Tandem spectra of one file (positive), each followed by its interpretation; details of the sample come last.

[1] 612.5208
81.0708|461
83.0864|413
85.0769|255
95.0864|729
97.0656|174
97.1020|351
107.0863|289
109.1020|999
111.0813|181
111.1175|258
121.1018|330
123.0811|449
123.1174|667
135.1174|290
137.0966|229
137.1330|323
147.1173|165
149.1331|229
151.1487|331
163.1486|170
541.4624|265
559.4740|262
Likely formula C36H66O6 ([M+NH4]+, ion C36H70NO6+). Confidence 0.97. Retention time: 8.2 min.
Peak assignments: 81.0708 = C6H9+ | 83.0864 = C6H11+ | 95.0864 = C7H11+ | 97.0656 = C6H9O+ | 97.1020 = C7H13+ | 107.0863 = C8H11+ | 109.1020 = C8H13+ | 111.0813 = C7H11O+ | 111.1175 = C8H15+ | 121.1018 = C9H13+ | 123.0811 = C8H11O+ | 123.1174 = C9H15+ | 135.1174 = C10H15+ | 137.0966 = C9H13O+ | 137.1330 = C10H17+ | 147.1173 = C11H15+ | 149.1331 = C11H17+ | 151.1487 = C11H19+ | 163.1486 = C12H19+ | 541.4624 = C36H61O3+ (H9NO3 lost) | 559.4740 = C36H63O4+ (2 H2O + NH3 lost)

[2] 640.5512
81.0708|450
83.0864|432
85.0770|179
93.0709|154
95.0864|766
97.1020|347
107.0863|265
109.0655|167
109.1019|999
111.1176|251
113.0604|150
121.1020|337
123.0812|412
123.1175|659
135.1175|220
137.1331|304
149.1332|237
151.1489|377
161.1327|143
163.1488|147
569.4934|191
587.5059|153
Likely formula C38H70O6 ([M+NH4]+, ion C38H74NO6+). Confidence 0.98. Retention time: 8.6 min.
Peak assignments: 81.0708 = C6H9+ | 83.0864 = C6H11+ | 93.0709 = C7H9+ | 95.0864 = C7H11+ | 97.1020 = C7H13+ | 107.0863 = C8H11+ | 109.0655 = C7H9O+ | 109.1019 = C8H13+ | 111.1176 = C8H15+ | 113.0604 = C6H9O2+ | 121.1020 = C9H13+ | 123.0812 = C8H11O+ | 123.1175 = C9H15+ | 135.1175 = C10H15+ | 137.1331 = C10H17+ | 149.1332 = C11H17+ | 151.1489 = C11H19+ | 161.1327 = C12H17+ | 163.1488 = C12H19+ | 569.4934 = C38H65O3+ (H9NO3 lost) | 587.5059 = C38H67O4+ (2 H2O + NH3 lost)

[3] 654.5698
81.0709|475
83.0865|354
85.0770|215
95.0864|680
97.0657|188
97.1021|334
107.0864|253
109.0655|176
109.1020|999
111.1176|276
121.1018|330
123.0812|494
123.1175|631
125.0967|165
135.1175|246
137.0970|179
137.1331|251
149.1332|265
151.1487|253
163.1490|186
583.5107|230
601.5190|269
Likely formula C39H72O6 ([M+NH4]+, ion C39H76NO6+). Confidence 0.99. Retention time: 8.5 min.
Peak assignments: 81.0709 = C6H9+ | 83.0865 = C6H11+ | 95.0864 = C7H11+ | 97.0657 = C6H9O+ | 97.1021 = C7H13+ | 107.0864 = C8H11+ | 109.0655 = C7H9O+ | 109.1020 = C8H13+ | 111.1176 = C8H15+ | 121.1018 = C9H13+ | 123.0812 = C8H11O+ | 123.1175 = C9H15+ | 125.0967 = C8H13O+ | 135.1175 = C10H15+ | 137.0970 = C9H13O+ | 137.1331 = C10H17+ | 149.1332 = C11H17+ | 151.1487 = C11H19+ | 163.1490 = C12H19+ | 583.5107 = C39H67O3+ (H9NO3 lost)

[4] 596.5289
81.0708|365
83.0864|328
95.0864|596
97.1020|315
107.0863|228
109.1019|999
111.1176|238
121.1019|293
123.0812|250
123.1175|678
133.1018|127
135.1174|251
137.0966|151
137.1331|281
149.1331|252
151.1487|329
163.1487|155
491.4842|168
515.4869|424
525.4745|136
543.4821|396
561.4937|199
Likely formula C36H66O5 ([M+NH4]+, ion C36H70NO5+). Confidence 0.98. Retention time: 8.3 min.
Peak assignments: 81.0708 = C6H9+ | 83.0864 = C6H11+ | 95.0864 = C7H11+ | 97.1020 = C7H13+ | 107.0863 = C8H11+ | 109.1019 = C8H13+ | 111.1176 = C8H15+ | 121.1019 = C9H13+ | 123.0812 = C8H11O+ | 123.1175 = C9H15+ | 133.1018 = C10H13+ | 135.1174 = C10H15+ | 137.0966 = C9H13O+ | 137.1331 = C10H17+ | 149.1331 = C11H17+ | 151.1487 = C11H19+ | 163.1487 = C12H19+ | 491.4842 = C33H63O2+

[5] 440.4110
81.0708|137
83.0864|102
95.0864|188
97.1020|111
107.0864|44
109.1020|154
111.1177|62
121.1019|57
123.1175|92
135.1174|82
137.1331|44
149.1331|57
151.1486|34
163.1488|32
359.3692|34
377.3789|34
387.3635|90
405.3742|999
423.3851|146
Ion formula C27H54NO3+; adduct and structure open. Confidence 0.98. Retention time: 8.5 min.
Peak assignments: 81.0708 = C6H9+ | 83.0864 = C6H11+ | 95.0864 = C7H11+ | 97.1020 = C7H13+ | 107.0864 = C8H11+ | 109.1020 = C8H13+ | 111.1177 = C8H15+ | 121.1019 = C9H13+ | 123.1175 = C9H15+ | 135.1174 = C10H15+ | 137.1331 = C10H17+ | 149.1331 = C11H17+ | 387.3635 = C27H47O+ (2 H2O + NH3 lost) | 405.3742 = C27H49O2+ (H2O + NH3 lost) | 423.3851 = C27H51O3+ (NH3 lost)

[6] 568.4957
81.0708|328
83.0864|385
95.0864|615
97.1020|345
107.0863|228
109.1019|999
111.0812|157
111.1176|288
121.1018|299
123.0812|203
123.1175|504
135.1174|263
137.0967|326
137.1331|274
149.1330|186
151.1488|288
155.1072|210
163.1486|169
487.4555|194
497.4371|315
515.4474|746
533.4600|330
Likely formula C34H62O5 ([M+NH4]+, ion C34H66NO5+). Confidence 0.91. Retention time: 8.3 min.
Peak assignments: 81.0708 = C6H9+ | 83.0864 = C6H11+ | 95.0864 = C7H11+ | 97.1020 = C7H13+ | 107.0863 = C8H11+ | 109.1019 = C8H13+ | 111.0812 = C7H11O+ | 111.1176 = C8H15+ | 121.1018 = C9H13+ | 123.0812 = C8H11O+ | 123.1175 = C9H15+ | 135.1174 = C10H15+ | 137.0967 = C9H13O+ | 137.1331 = C10H17+ | 149.1330 = C11H17+ | 151.1488 = C11H19+ | 155.1072 = C9H15O2+ | 163.1486 = C12H19+ | 497.4371 = C34H57O2+ (H9NO3 lost) | 515.4474 = C34H59O3+ (2 H2O + NH3 lost) | 533.4600 = C34H61O4+ (H2O + NH3 lost)

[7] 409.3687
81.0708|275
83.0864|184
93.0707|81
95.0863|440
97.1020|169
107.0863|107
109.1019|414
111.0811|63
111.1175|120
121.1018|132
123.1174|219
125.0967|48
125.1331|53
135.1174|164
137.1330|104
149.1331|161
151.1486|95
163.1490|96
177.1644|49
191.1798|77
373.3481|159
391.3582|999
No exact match. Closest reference: FA 22:1 ([M+H]+ 339.3258), shifted by +70.0419 (+C4H6O). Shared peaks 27, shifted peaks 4. That gives C26H48O3 ([M+H]+). The link is tentative. Retention time: 8.3 min.
Peak assignments: 81.0708 = C6H9+ | 83.0864 = C6H11+ | 93.0707 = C7H9+ | 95.0863 = C7H11+ | 97.1020 = C7H13+ | 107.0863 = C8H11+ | 109.1019 = C8H13+ | 111.0811 = C7H11O+ | 111.1175 = C8H15+ | 121.1018 = C9H13+ | 123.1174 = C9H15+ | 125.0967 = C8H13O+ | 125.1331 = C9H17+ | 135.1174 = C10H15+ | 137.1330 = C10H17+ | 149.1331 = C11H17+ | 151.1486 = C11H19+ | 163.1490 = C12H19+ | 177.1644 = C13H21+ | 191.1798 = C14H23+ | 373.3481 = C26H45O+ (2 H2O lost) | 391.3582 = C26H47O2+ (H2O lost)

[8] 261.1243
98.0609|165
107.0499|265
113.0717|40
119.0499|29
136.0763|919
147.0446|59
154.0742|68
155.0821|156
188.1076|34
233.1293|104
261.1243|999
Level 2: cyclo(tyrosyl-prolyl) | C14H16N2O3 | [M+H]+ | O=C1C(Cc2ccc(O)cc2)N=C(O)C2CCCN12. Belongs to Carboxylic acids and derivatives. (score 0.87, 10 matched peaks). Retention time: 8.4 min.
Peak assignments: 98.0609 = C5H8NO+ | 107.0499 = C7H7O+ hydroxybenzyl | 113.0717 = C5H9N2O+ | 119.0499 = C8H7O+ | 136.0763 = C8H10NO+ tyrosine immonium | 147.0446 = C9H7O2+ | 155.0821 = C7H11N2O2+ (*C1N=C(O)C2CCCN2C1=O) | 188.1076 = C12H14NO+ (C2H3NO2 lost) | 233.1293 = C13H17N2O2+ (CO lost) | 261.1243 = precursor

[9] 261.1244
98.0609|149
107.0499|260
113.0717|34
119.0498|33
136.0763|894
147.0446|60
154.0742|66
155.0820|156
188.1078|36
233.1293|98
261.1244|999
cyclo(tyrosyl-prolyl), C14H16N2O3, [M+H]+, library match (level 2). SMILES O=C1C(Cc2ccc(O)cc2)N=C(O)C2CCCN12. Class: Carboxylic acids and derivatives. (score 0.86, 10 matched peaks). Retention time: 8.3 min.
Peak assignments: 98.0609 = C5H8NO+ | 107.0499 = C7H7O+ hydroxybenzyl | 113.0717 = C5H9N2O+ | 119.0498 = C8H7O+ | 136.0763 = C8H10NO+ tyrosine immonium | 147.0446 = C9H7O2+ | 155.0820 = C7H11N2O2+ (*C1N=C(O)C2CCCN2C1=O) | 188.1078 = C12H14NO+ (C2H3NO2 lost) | 233.1293 = C13H17N2O2+ (CO lost) | 261.1244 = precursor

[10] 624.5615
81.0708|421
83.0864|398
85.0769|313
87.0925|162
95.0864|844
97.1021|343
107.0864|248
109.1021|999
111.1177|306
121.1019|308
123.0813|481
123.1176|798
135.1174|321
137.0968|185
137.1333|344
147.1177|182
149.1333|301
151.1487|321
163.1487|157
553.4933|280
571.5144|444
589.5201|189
Likely formula C38H70O5 ([M+NH4]+, ion C38H74NO5+). Confidence 0.99. Retention time: 8.6 min.
Peak assignments: 81.0708 = C6H9+ | 83.0864 = C6H11+ | 95.0864 = C7H11+ | 97.1021 = C7H13+ | 107.0864 = C8H11+ | 109.1021 = C8H13+ | 111.1177 = C8H15+ | 121.1019 = C9H13+ | 123.0813 = C8H11O+ | 123.1176 = C9H15+ | 135.1174 = C10H15+ | 137.0968 = C9H13O+ | 137.1333 = C10H17+ | 147.1177 = C11H15+ | 149.1333 = C11H17+ | 151.1487 = C11H19+ | 163.1487 = C12H19+ | 589.5201 = C38H69O4+ (H2O + NH3 lost)

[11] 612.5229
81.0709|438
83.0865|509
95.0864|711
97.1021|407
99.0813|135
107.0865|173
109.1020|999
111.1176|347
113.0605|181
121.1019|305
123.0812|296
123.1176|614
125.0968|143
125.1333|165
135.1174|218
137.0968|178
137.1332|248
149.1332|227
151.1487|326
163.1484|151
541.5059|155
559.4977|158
Likely formula C36H66O6 ([M+NH4]+, ion C36H70NO6+). Confidence 0.97. Retention time: 8.5 min.
Peak assignments: 81.0709 = C6H9+ | 83.0865 = C6H11+ | 95.0864 = C7H11+ | 97.1021 = C7H13+ | 99.0813 = C6H11O+ | 107.0865 = C8H11+ | 109.1020 = C8H13+ | 111.1176 = C8H15+ | 113.0605 = C6H9O2+ | 121.1019 = C9H13+ | 123.0812 = C8H11O+ | 123.1176 = C9H15+ | 125.0968 = C8H13O+ | 125.1333 = C9H17+ | 135.1174 = C10H15+ | 137.0968 = C9H13O+ | 137.1332 = C10H17+ | 149.1332 = C11H17+ | 151.1487 = C11H19+ | 163.1484 = C12H19+ | 559.4977 = C33H67O6+ (C3H3N lost)

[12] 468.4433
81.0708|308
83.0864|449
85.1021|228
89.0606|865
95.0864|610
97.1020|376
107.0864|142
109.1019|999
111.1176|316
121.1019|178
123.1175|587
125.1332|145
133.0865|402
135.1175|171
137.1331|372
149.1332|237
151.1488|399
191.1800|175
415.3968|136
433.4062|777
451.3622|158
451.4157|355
Likely formula C29H54O3 ([M+NH4]+, ion C29H58NO3+). Confidence 0.96. Retention time: 8.4 min.
Peak assignments: 81.0708 = C6H9+ | 83.0864 = C6H11+ | 85.1021 = C6H13+ | 95.0864 = C7H11+ | 97.1020 = C7H13+ | 107.0864 = C8H11+ | 109.1019 = C8H13+ | 111.1176 = C8H15+ | 121.1019 = C9H13+ | 123.1175 = C9H15+ | 125.1332 = C9H17+ | 135.1175 = C10H15+ | 137.1331 = C10H17+ | 149.1332 = C11H17+ | 151.1488 = C11H19+ | 191.1800 = C14H23+ | 415.3968 = C29H51O+ (2 H2O + NH3 lost) | 433.4062 = C29H53O2+ (H2O + NH3 lost) | 451.4157 = C29H55O3+ (NH3 lost)

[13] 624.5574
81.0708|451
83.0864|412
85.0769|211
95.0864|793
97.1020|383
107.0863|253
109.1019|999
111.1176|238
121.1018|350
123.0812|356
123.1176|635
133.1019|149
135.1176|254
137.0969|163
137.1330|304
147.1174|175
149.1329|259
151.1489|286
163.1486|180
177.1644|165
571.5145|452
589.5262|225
Likely formula C38H70O5 ([M+NH4]+, ion C38H74NO5+). Confidence 0.99. Retention time: 8.6 min.
Peak assignments: 81.0708 = C6H9+ | 83.0864 = C6H11+ | 95.0864 = C7H11+ | 97.1020 = C7H13+ | 107.0863 = C8H11+ | 109.1019 = C8H13+ | 111.1176 = C8H15+ | 121.1018 = C9H13+ | 123.0812 = C8H11O+ | 123.1176 = C9H15+ | 133.1019 = C10H13+ | 135.1176 = C10H15+ | 137.0969 = C9H13O+ | 137.1330 = C10H17+ | 147.1174 = C11H15+ | 149.1329 = C11H17+ | 151.1489 = C11H19+ | 163.1486 = C12H19+ | 177.1644 = C13H21+

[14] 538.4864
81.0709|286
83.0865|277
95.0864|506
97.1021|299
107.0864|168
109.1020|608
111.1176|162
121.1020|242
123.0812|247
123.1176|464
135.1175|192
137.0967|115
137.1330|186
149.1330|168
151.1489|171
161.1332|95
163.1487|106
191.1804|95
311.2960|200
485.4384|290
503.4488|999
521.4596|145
Likely formula C33H60O4 ([M+NH4]+, ion C33H64NO4+). Confidence 0.99. Retention time: 8.5 min.
Peak assignments: 81.0709 = C6H9+ | 83.0865 = C6H11+ | 95.0864 = C7H11+ | 97.1021 = C7H13+ | 107.0864 = C8H11+ | 109.1020 = C8H13+ | 111.1176 = C8H15+ | 121.1020 = C9H13+ | 123.0812 = C8H11O+ | 123.1176 = C9H15+ | 135.1175 = C10H15+ | 137.0967 = C9H13O+ | 137.1330 = C10H17+ | 149.1330 = C11H17+ | 151.1489 = C11H19+ | 161.1332 = C12H17+ | 163.1487 = C12H19+ | 191.1804 = C14H23+ | 311.2960 = C20H39O2+ | 485.4384 = C33H57O2+ (2 H2O + NH3 lost) | 503.4488 = C33H59O3+ (H2O + NH3 lost) | 521.4596 = C33H61O4+ (NH3 lost)

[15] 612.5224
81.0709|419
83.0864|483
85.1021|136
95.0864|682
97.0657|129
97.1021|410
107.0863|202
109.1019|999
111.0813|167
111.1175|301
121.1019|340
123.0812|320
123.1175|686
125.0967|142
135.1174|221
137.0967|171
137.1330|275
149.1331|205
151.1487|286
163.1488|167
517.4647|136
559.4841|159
Likely formula C36H66O6 ([M+NH4]+, ion C36H70NO6+). Confidence 0.97. Retention time: 8.4 min.
Peak assignments: 81.0709 = C6H9+ | 83.0864 = C6H11+ | 85.1021 = C6H13+ | 95.0864 = C7H11+ | 97.0657 = C6H9O+ | 97.1021 = C7H13+ | 107.0863 = C8H11+ | 109.1019 = C8H13+ | 111.0813 = C7H11O+ | 111.1175 = C8H15+ | 121.1019 = C9H13+ | 123.0812 = C8H11O+ | 123.1175 = C9H15+ | 125.0967 = C8H13O+ | 135.1174 = C10H15+ | 137.0967 = C9H13O+ | 137.1330 = C10H17+ | 149.1331 = C11H17+ | 151.1487 = C11H19+ | 163.1488 = C12H19+ | 517.4647 = C34H61O3+ (C2H9NO3 lost)

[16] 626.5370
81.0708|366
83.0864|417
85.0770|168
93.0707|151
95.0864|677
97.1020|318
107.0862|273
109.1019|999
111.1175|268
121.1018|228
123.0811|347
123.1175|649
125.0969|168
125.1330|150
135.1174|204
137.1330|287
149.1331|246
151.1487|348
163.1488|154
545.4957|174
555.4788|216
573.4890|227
Likely formula C37H68O6 ([M+NH4]+, ion C37H72NO6+). Confidence 0.99. Retention time: 8.4 min.
Peak assignments: 81.0708 = C6H9+ | 83.0864 = C6H11+ | 93.0707 = C7H9+ | 95.0864 = C7H11+ | 97.1020 = C7H13+ | 107.0862 = C8H11+ | 109.1019 = C8H13+ | 111.1175 = C8H15+ | 121.1018 = C9H13+ | 123.0811 = C8H11O+ | 123.1175 = C9H15+ | 125.0969 = C8H13O+ | 125.1330 = C9H17+ | 135.1174 = C10H15+ | 137.1330 = C10H17+ | 149.1331 = C11H17+ | 151.1487 = C11H19+ | 163.1488 = C12H19+ | 545.4957 = C36H65O3+ (CH7NO3 lost) | 555.4788 = C37H63O3+ (H9NO3 lost) | 573.4890 = C37H65O4+ (2 H2O + NH3 lost)

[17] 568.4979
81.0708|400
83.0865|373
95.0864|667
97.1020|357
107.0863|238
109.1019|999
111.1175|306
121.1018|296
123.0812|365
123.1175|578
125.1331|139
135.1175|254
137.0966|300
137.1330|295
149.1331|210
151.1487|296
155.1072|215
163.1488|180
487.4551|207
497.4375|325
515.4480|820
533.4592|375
Likely formula C34H62O5 ([M+NH4]+, ion C34H66NO5+). Confidence 0.91. Retention time: 8.3 min.
Peak assignments: 81.0708 = C6H9+ | 83.0865 = C6H11+ | 95.0864 = C7H11+ | 97.1020 = C7H13+ | 107.0863 = C8H11+ | 109.1019 = C8H13+ | 111.1175 = C8H15+ | 121.1018 = C9H13+ | 123.0812 = C8H11O+ | 123.1175 = C9H15+ | 125.1331 = C9H17+ | 135.1175 = C10H15+ | 137.0966 = C9H13O+ | 137.1330 = C10H17+ | 149.1331 = C11H17+ | 151.1487 = C11H19+ | 155.1072 = C9H15O2+ | 163.1488 = C12H19+ | 487.4551 = C33H59O2+ (CH7NO3 lost) | 497.4375 = C34H57O2+ (H9NO3 lost) | 515.4480 = C34H59O3+ (2 H2O + NH3 lost) | 533.4592 = C34H61O4+ (H2O + NH3 lost)

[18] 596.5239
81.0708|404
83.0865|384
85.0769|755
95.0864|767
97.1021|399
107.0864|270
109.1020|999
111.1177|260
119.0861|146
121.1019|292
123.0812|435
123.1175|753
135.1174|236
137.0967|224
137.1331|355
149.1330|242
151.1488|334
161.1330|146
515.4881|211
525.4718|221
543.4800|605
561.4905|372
Likely formula C36H66O5 ([M+NH4]+, ion C36H70NO5+). Confidence 0.98. Retention time: 8.5 min.
Peak assignments: 81.0708 = C6H9+ | 83.0865 = C6H11+ | 95.0864 = C7H11+ | 97.1021 = C7H13+ | 107.0864 = C8H11+ | 109.1020 = C8H13+ | 111.1177 = C8H15+ | 119.0861 = C9H11+ | 121.1019 = C9H13+ | 123.0812 = C8H11O+ | 123.1175 = C9H15+ | 135.1174 = C10H15+ | 137.0967 = C9H13O+ | 137.1331 = C10H17+ | 149.1330 = C11H17+ | 151.1488 = C11H19+ | 161.1330 = C12H17+ | 543.4800 = C36H63O3+ (2 H2O + NH3 lost) | 561.4905 = C36H65O4+ (H2O + NH3 lost)

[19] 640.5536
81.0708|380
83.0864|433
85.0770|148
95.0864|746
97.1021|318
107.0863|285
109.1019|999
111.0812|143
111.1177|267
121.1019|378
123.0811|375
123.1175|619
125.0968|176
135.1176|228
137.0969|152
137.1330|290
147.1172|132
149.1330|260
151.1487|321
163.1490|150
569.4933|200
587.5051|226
Likely formula C38H70O6 ([M+NH4]+, ion C38H74NO6+). Confidence 0.98. Retention time: 8.5 min.
Peak assignments: 81.0708 = C6H9+ | 83.0864 = C6H11+ | 95.0864 = C7H11+ | 97.1021 = C7H13+ | 107.0863 = C8H11+ | 109.1019 = C8H13+ | 111.0812 = C7H11O+ | 111.1177 = C8H15+ | 121.1019 = C9H13+ | 123.0811 = C8H11O+ | 123.1175 = C9H15+ | 125.0968 = C8H13O+ | 135.1176 = C10H15+ | 137.0969 = C9H13O+ | 137.1330 = C10H17+ | 147.1172 = C11H15+ | 149.1330 = C11H17+ | 151.1487 = C11H19+ | 163.1490 = C12H19+ | 569.4933 = C38H65O3+ (H9NO3 lost) | 587.5051 = C38H67O4+ (2 H2O + NH3 lost)

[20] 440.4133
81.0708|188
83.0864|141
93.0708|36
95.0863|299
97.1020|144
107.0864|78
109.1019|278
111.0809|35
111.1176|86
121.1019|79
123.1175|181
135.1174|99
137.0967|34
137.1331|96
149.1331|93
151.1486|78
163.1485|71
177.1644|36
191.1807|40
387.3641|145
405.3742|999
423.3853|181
Likely formula C27H50O3 ([M+NH4]+, ion C27H54NO3+). Confidence 0.90. Retention time: 8.4 min.
Peak assignments: 81.0708 = C6H9+ | 83.0864 = C6H11+ | 95.0863 = C7H11+ | 97.1020 = C7H13+ | 107.0864 = C8H11+ | 109.1019 = C8H13+ | 111.1176 = C8H15+ | 121.1019 = C9H13+ | 123.1175 = C9H15+ | 135.1174 = C10H15+ | 137.1331 = C10H17+ | 149.1331 = C11H17+ | 151.1486 = C11H19+ | 163.1485 = C12H19+ | 387.3641 = C27H47O+ (2 H2O + NH3 lost) | 405.3742 = C27H49O2+ (H2O + NH3 lost) | 423.3853 = C27H51O3+ (NH3 lost)

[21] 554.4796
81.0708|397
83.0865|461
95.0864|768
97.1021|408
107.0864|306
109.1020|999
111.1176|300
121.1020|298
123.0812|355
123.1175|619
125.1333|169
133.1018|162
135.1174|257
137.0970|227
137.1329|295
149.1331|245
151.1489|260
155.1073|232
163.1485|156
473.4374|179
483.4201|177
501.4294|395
Ion formula probably C33H64NO5+. Confidence 0.84. Retention time: 8.4 min.
Peak assignments: 81.0708 = C6H9+ | 83.0865 = C6H11+ | 95.0864 = C7H11+ | 97.1021 = C7H13+ | 107.0864 = C8H11+ | 109.1020 = C8H13+ | 111.1176 = C8H15+ | 121.1020 = C9H13+ | 123.0812 = C8H11O+ | 123.1175 = C9H15+ | 125.1333 = C9H17+ | 133.1018 = C10H13+ | 135.1174 = C10H15+ | 137.0970 = C9H13O+ | 137.1329 = C10H17+ | 149.1331 = C11H17+ | 151.1489 = C11H19+ | 155.1073 = C9H15O2+ | 163.1485 = C12H19+ | 473.4374 = C32H57O2+ (CH7NO3 lost) | 483.4201 = C33H55O2+ (H9NO3 lost)

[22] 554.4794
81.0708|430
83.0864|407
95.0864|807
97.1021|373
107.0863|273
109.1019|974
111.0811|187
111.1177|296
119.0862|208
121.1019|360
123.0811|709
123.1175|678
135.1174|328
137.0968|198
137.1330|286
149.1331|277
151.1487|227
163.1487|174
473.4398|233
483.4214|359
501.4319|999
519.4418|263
Ion formula probably C33H64NO5+. Confidence 0.84. Retention time: 8.2 min.
Peak assignments: 81.0708 = C6H9+ | 83.0864 = C6H11+ | 95.0864 = C7H11+ | 97.1021 = C7H13+ | 107.0863 = C8H11+ | 109.1019 = C8H13+ | 111.0811 = C7H11O+ | 111.1177 = C8H15+ | 119.0862 = C9H11+ | 121.1019 = C9H13+ | 123.0811 = C8H11O+ | 123.1175 = C9H15+ | 135.1174 = C10H15+ | 137.0968 = C9H13O+ | 137.1330 = C10H17+ | 149.1331 = C11H17+ | 151.1487 = C11H19+ | 163.1487 = C12H19+ | 483.4214 = C33H55O2+ (H9NO3 lost) | 501.4319 = C33H57O3+ (2 H2O + NH3 lost) | 519.4418 = C33H59O4+ (H2O + NH3 lost)

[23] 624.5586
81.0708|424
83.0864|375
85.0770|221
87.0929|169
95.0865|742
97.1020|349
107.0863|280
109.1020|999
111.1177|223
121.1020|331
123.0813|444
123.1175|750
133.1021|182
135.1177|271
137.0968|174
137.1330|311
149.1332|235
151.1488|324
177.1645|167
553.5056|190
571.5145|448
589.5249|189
Likely formula C38H70O5 ([M+NH4]+, ion C38H74NO5+). Confidence 0.99. Retention time: 8.6 min.
Peak assignments: 81.0708 = C6H9+ | 83.0864 = C6H11+ | 95.0865 = C7H11+ | 97.1020 = C7H13+ | 107.0863 = C8H11+ | 109.1020 = C8H13+ | 111.1177 = C8H15+ | 121.1020 = C9H13+ | 123.0813 = C8H11O+ | 123.1175 = C9H15+ | 133.1021 = C10H13+ | 135.1177 = C10H15+ | 137.0968 = C9H13O+ | 137.1330 = C10H17+ | 149.1332 = C11H17+ | 151.1488 = C11H19+ | 177.1645 = C13H21+

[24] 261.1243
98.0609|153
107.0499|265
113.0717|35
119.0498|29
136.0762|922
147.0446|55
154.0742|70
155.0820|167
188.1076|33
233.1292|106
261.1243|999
Putatively cyclo(tyrosyl-prolyl) (C14H16N2O3, [M+H]+): O=C1C(Cc2ccc(O)cc2)N=C(O)C2CCCN12. (Organic acids and derivatives / Carboxylic acids and derivatives). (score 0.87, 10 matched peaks). Retention time: 8.6 min.
Peak assignments: 98.0609 = C5H8NO+ | 107.0499 = C7H7O+ hydroxybenzyl | 113.0717 = C5H9N2O+ | 119.0498 = C8H7O+ | 136.0762 = C8H10NO+ tyrosine immonium | 147.0446 = C9H7O2+ | 155.0820 = C7H11N2O2+ (*C1N=C(O)C2CCCN2C1=O) | 188.1076 = C12H14NO+ (C2H3NO2 lost) | 233.1292 = C13H17N2O2+ (CO lost) | 261.1243 = precursor

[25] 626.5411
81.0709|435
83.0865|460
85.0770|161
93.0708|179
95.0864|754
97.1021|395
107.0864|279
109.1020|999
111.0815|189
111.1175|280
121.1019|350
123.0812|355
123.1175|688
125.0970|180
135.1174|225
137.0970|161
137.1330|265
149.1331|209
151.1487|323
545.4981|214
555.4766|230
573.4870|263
Likely formula C37H68O6 ([M+NH4]+, ion C37H72NO6+). Confidence 0.99. Retention time: 8.5 min.
Peak assignments: 81.0709 = C6H9+ | 83.0865 = C6H11+ | 93.0708 = C7H9+ | 95.0864 = C7H11+ | 97.1021 = C7H13+ | 107.0864 = C8H11+ | 109.1020 = C8H13+ | 111.0815 = C7H11O+ | 111.1175 = C8H15+ | 121.1019 = C9H13+ | 123.0812 = C8H11O+ | 123.1175 = C9H15+ | 125.0970 = C8H13O+ | 135.1174 = C10H15+ | 137.0970 = C9H13O+ | 137.1330 = C10H17+ | 149.1331 = C11H17+ | 151.1487 = C11H19+

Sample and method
Organisms in the study include: Epicoccum, Bacillus
Acquired on: Q Exactive
Preparation in this study: Crude extracts of 1 L cultures grown for 1 week; analysed on a Q Exactive mass spectrometer.
Sample: material: crude extract of culture; time: 1 week
Study: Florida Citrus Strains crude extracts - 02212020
